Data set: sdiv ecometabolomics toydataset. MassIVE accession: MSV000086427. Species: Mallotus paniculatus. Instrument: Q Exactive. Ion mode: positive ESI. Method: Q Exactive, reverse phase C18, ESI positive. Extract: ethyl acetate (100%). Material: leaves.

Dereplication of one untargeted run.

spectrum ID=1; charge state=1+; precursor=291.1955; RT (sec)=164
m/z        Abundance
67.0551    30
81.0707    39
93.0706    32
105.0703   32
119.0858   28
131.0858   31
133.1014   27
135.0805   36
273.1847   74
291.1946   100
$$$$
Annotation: Fragment formulas: 273.1847 C18H25O2+, 81.0707 C6H9+. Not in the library, but it fragments like 8-[3-oxo-2-[(E)-pent-2-enyl]cyclopenten-1-yl]octanoic acid (CCC=CCC1=C(CCCCCCCC(=O)O)CCC1=O) offset by -2.0157 = -H2. Likely C18H26O3, observed as [M+H]+. Reads as two fewer hydrogens (one more ring or double bond). The formula is firmer than the structure.

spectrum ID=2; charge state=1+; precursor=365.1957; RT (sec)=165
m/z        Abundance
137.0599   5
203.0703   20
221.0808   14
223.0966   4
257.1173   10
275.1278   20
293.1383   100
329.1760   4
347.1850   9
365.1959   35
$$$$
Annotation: Fragments: 293.1383 C16H21O5+, 275.1278 C16H19O4+, 203.0703 C12H11O3+. Likely formula C20H28O6 ([M+H]+, ion C20H29O6+). Estimated probability 0.91.

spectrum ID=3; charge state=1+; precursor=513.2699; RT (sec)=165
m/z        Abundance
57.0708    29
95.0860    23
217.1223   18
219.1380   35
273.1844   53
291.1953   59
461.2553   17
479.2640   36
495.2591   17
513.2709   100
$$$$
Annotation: Fragment formulas: 291.1953 C18H27O3+, 273.1844 C18H25O2+, 219.1380 C14H19O2+. Best ion formula, uncertain: C26H41O10+. Estimated probability 0.78.

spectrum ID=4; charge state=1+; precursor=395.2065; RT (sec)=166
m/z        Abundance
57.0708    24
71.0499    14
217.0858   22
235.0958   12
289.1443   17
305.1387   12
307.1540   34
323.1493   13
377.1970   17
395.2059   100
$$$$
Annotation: Main product ions: 377.1970 C21H29O6+, 307.1540 C17H23O5+, 289.1443 C17H21O4+, 217.0858 C13H13O3+, 71.0499 C4H7O+, 57.0708 C4H9+. Composition C21H31O7+; not identified further. Estimated probability 0.99.

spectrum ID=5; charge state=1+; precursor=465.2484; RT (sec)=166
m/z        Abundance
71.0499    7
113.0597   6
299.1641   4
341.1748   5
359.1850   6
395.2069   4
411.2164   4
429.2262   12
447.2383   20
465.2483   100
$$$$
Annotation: Fragments: 447.2383 C25H35O7+, 429.2262 C25H33O6+. Composition C25H37O8+; not identified further. Estimated probability 0.91.

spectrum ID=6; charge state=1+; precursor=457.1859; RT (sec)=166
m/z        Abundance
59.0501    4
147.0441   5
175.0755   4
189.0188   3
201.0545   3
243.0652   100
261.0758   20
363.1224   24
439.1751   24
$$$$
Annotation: Fragment formulas: 439.1751 C25H27O7+, 363.1224 C22H19O5+, 261.0758 C14H13O5+, 243.0652 C14H11O4+. Likely formula C25H28O8 ([M+H]+, ion C25H29O8+). Estimated probability 0.94.

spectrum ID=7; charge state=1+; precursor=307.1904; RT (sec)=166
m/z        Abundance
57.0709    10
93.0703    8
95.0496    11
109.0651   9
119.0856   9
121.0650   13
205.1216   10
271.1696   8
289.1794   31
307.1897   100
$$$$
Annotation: Fragment formulas: 289.1794 C18H25O3+, 205.1216 C13H17O2+, 121.0650 C8H9O+, 109.0651 C7H9O+, 95.0496 C6H7O+, 57.0709 C4H9+. Composition C18H27O4+; not identified further. Estimated probability 0.99.

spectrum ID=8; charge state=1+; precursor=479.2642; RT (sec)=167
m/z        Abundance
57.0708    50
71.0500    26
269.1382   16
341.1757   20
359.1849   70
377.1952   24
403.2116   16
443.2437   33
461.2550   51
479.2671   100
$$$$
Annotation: Peaks explained: 461.2550 C26H37O7+, 359.1849 C21H27O5+. Composition C26H39O8+; not identified further. Estimated probability 0.97. Co-elutes with 3, which gives this ion as a fragment: possibly formed in the source.

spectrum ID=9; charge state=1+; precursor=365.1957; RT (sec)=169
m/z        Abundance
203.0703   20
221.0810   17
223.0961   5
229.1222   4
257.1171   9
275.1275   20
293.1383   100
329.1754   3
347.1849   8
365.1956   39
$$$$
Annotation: Fragments: 293.1383 C16H21O5+, 275.1275 C16H19O4+, 221.0810 C12H13O4+, 203.0703 C12H11O3+. Likely formula C20H28O6 ([M+H]+, ion C20H29O6+). Estimated probability 0.91.

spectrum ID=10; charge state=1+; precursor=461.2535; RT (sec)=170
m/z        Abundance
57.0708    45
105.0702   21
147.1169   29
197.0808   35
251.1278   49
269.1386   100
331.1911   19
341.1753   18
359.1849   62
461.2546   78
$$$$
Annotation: Main product ions: 359.1849 C21H27O5+, 269.1386 C14H21O5+. Composition C26H37O7+; not identified further. Estimated probability 0.98.

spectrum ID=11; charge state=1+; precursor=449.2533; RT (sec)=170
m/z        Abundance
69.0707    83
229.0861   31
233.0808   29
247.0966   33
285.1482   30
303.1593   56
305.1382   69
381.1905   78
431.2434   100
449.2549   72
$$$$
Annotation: Peaks explained: 431.2434 C25H35O6+, 69.0707 C5H9+. Likely formula C25H36O7 ([M+H]+, ion C25H37O7+). Estimated probability 0.92.

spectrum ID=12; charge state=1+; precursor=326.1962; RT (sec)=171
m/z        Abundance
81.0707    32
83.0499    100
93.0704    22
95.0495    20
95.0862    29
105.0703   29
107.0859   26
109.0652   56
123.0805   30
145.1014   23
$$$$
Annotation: Peaks explained: 123.0805 C8H11O+, 109.0652 C7H9O+, 105.0703 C8H9+, 95.0862 C7H11+, 83.0499 C5H7O+, 81.0707 C6H9+. Composition C17H28NO5+; not identified further. Estimated probability 0.99.

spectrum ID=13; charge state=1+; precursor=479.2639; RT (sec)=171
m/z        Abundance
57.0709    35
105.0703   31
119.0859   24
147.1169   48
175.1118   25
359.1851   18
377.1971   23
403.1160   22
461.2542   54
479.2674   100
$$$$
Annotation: Main product ions: 461.2542 C26H37O7+, 147.1169 C11H15+, 105.0703 C8H9+, 57.0709 C4H9+. Composition C26H39O8+; not identified further. Estimated probability 0.97.

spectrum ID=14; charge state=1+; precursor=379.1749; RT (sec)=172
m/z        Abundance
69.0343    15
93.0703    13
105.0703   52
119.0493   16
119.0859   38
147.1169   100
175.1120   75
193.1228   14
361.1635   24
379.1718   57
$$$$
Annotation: No confident match or formula.

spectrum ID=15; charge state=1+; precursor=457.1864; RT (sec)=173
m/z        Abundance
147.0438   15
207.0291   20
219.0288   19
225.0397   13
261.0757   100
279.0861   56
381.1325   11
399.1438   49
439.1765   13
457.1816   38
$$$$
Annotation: Main product ions: 399.1438 C22H23O7+, 279.0861 C14H15O6+, 261.0757 C14H13O5+, 219.0288 C11H7O5+, 207.0291 C10H7O5+, 147.0438 C9H7O2+. Best ion formula, uncertain: C25H29O8+. Estimated probability 0.86.

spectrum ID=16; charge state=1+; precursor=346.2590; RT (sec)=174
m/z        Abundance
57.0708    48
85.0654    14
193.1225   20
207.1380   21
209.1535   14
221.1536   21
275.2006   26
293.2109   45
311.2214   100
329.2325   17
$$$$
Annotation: Fragments: 311.2214 C18H31O4+, 293.2109 C18H29O3+, 275.2006 C18H27O2+, 57.0708 C4H9+. Likely formula C18H32O5 ([M+NH4]+, ion C18H36NO5+). Estimated probability 0.99.

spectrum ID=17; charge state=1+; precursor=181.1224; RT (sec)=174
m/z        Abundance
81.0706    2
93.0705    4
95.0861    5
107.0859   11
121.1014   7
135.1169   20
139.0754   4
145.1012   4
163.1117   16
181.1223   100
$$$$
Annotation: Neutral losses: H2O (water) to 163.1117, CH2O2 (formic acid (or H2O + CO)) to 135.1169, C3H6O2 (methyl acetate or propionic acid) to 107.0859. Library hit: Dihydroactinidiolide; C11H16O2; [M+H]+; C1CCC(C)(C)C2=CC(=O)OC12C. (Benzofurans)

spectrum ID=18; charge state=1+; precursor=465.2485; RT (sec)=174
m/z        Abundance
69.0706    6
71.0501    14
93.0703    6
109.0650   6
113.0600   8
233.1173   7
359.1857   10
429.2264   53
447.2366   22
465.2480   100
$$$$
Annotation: Best ion formula, uncertain: C25H37O8+. Estimated probability 0.89.

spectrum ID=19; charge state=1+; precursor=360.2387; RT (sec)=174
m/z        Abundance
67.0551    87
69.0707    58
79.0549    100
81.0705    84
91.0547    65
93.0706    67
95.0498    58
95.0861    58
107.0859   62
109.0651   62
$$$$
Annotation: Fragments: 93.0706 C7H9+, 81.0705 C6H9+, 79.0549 C6H7+, 67.0551 C5H7+. Likely formula C18H30O6 ([M+NH4]+, ion C18H34NO6+). Estimated probability 0.97.

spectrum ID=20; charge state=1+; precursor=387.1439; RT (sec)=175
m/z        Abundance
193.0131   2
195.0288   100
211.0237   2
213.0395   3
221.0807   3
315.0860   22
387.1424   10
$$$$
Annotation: Fragment formulas: 315.0860 C17H15O6+, 195.0288 C9H7O5+. Likely formula C21H22O7 ([M+H]+, ion C21H23O7+). Estimated probability 0.74.

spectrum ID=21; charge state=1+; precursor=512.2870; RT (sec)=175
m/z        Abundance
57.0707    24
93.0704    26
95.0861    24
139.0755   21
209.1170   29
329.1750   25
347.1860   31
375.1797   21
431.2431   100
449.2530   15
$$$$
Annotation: Fragments: 431.2431 C25H35O6+, 347.1860 C20H27O5+. Likely formula C26H38O9 ([M+NH4]+, ion C26H42NO9+). Estimated probability 0.92.

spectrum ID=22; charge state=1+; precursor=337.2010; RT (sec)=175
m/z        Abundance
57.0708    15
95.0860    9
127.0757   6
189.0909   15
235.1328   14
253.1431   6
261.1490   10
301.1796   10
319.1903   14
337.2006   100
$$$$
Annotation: Assigned ions: 235.1328 C14H19O3+, 189.0909 C12H13O2+, 57.0708 C4H9+. Composition C19H29O5+; not identified further. Estimated probability 0.99.

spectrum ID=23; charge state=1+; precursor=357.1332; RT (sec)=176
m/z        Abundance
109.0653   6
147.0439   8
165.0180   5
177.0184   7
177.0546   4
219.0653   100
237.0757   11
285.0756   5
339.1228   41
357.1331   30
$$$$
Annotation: Fragment formulas: 339.1228 C20H19O5+, 237.0757 C12H13O5+, 219.0653 C12H11O4+, 147.0439 C9H7O2+. Composition C20H21O6+; not identified further. Estimated probability 1.00.

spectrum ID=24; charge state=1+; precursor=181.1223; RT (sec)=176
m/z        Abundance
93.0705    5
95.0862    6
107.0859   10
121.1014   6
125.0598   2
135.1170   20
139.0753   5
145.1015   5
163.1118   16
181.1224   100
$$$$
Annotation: Main product ions: 163.1118 C11H15O+, 139.0753 C8H11O2+, 135.1170 C10H15+, 121.1014 C9H13+, 107.0859 C8H11+, 95.0862 C7H11+. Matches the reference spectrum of Dihydroactinidiolide. Formula C11H16O2, ion [M+H]+, structure CC1(C)CCCC2(C)OC(=O)C=C12. No standard was run, so an isomer is possible. Belongs to Organoheterocyclic compounds / Benzofurans.

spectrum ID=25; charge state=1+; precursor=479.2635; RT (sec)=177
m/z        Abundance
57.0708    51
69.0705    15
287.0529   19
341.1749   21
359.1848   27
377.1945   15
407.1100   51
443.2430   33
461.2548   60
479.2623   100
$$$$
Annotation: Fragments: 461.2548 C26H37O7+, 443.2430 C26H35O6+, 57.0708 C4H9+. Composition C26H39O8+; not identified further. Estimated probability 0.97.

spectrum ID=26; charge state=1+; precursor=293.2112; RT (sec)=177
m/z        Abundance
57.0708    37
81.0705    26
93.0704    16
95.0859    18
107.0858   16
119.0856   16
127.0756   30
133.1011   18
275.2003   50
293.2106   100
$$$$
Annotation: Fragments: 275.2003 C18H27O2+, 127.0756 C7H11O2+, 81.0705 C6H9+, 57.0708 C4H9+. Composition C18H29O3+; not identified further. Estimated probability 0.99.

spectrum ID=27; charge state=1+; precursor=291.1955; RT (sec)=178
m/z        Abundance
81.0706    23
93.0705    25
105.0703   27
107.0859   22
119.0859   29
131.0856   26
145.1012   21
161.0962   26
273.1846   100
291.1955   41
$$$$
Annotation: Assigned ions: 273.1846 C18H25O2+, 119.0859 C9H11+. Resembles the [M+H-2H2O]+ spectrum of FA 18:2;O3 (m/z 293.2111); the precursor differs by -H2. That gives C18H27O3+. Treat the relationship as a lead only.

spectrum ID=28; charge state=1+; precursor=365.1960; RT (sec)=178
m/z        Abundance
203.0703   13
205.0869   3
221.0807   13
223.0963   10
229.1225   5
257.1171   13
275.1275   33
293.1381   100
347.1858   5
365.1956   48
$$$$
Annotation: Main product ions: 293.1381 C16H21O5+, 275.1275 C16H19O4+, 229.1225 C15H17O2+, 223.0963 C12H15O4+, 221.0807 C12H13O4+, 203.0703 C12H11O3+. Likely formula C20H28O6 ([M+H]+, ion C20H29O6+). Estimated probability 0.91.

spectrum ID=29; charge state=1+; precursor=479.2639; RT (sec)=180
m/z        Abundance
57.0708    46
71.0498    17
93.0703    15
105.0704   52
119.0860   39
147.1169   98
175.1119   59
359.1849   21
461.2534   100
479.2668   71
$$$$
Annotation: Peaks explained: 461.2534 C26H37O7+, 175.1119 C12H15O+, 147.1169 C11H15+. Composition C26H39O8+; not identified further. Estimated probability 0.97.

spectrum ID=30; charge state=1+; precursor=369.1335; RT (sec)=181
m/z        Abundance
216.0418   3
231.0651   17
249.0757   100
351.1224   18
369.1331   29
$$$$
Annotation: Peaks explained: 351.1224 C21H19O5+, 249.0757 C13H13O5+. Composition C21H21O6+; not identified further. Estimated probability 1.00.

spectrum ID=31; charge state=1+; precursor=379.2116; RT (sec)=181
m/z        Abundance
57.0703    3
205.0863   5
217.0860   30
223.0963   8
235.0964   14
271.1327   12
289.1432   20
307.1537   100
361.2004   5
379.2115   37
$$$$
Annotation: Peaks explained: 307.1537 C17H23O5+, 289.1432 C17H21O4+, 235.0964 C13H15O4+, 217.0860 C13H13O3+. Composition C21H31O6+; not identified further. Estimated probability 1.00.

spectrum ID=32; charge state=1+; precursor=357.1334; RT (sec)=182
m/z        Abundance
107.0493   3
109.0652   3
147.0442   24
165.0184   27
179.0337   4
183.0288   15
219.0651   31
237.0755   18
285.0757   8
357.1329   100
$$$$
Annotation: Main product ions: 219.0651 C12H11O4+, 165.0184 C8H5O4+, 147.0442 C9H7O2+. Likely formula C20H20O6 ([M+H]+, ion C20H21O6+). Estimated probability 0.83.

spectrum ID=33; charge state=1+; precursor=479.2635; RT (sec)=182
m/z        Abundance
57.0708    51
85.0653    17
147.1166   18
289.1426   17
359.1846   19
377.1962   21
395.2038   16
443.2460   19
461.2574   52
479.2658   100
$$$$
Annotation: Fragments: 461.2574 C26H37O7+, 443.2460 C26H35O6+, 377.1962 C21H29O6+, 359.1846 C21H27O5+, 147.1166 C11H15+, 57.0708 C4H9+. Composition C26H39O8+; not identified further. Estimated probability 0.97.

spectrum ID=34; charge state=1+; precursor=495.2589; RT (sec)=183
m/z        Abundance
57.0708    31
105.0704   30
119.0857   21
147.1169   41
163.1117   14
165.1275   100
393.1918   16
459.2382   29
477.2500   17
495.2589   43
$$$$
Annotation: Peaks explained: 165.1275 C11H17O+, 147.1169 C11H15+. Composition C26H39O9+; not identified further. Estimated probability 0.98.

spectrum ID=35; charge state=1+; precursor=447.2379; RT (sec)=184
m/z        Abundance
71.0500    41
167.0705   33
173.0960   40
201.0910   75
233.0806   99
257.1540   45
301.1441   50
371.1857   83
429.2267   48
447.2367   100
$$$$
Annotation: Assigned ions: 371.1857 C22H27O5+, 233.0806 C13H13O4+, 201.0910 C13H13O2+. Best ion formula, uncertain: C25H35O7+. Estimated probability 0.54.

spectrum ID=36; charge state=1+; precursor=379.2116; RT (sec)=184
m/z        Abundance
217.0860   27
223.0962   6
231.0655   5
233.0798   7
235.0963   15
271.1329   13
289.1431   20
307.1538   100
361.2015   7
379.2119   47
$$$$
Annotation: Likely formula C21H30O6 ([M+H]+, ion C21H31O6+). Estimated probability 0.74.

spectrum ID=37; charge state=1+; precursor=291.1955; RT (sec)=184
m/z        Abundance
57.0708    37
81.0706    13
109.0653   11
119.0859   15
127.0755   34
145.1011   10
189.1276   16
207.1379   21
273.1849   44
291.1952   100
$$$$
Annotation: Peaks explained: 273.1849 C18H25O2+, 207.1379 C13H19O2+, 189.1276 C13H17O+, 127.0755 C7H11O2+, 119.0859 C9H11+, 57.0708 C4H9+. Composition C18H27O3+; not identified further. Estimated probability 1.00.

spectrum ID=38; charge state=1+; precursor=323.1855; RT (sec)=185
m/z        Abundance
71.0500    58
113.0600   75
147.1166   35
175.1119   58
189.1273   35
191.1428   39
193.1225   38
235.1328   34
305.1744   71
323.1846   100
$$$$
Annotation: Main product ions: 305.1744 C18H25O4+, 193.1225 C12H17O2+, 191.1428 C13H19O+, 175.1119 C12H15O+, 113.0600 C6H9O2+, 71.0500 C4H7O+. Likely formula C18H26O5 ([M+H]+, ion C18H27O5+). Estimated probability 0.72.
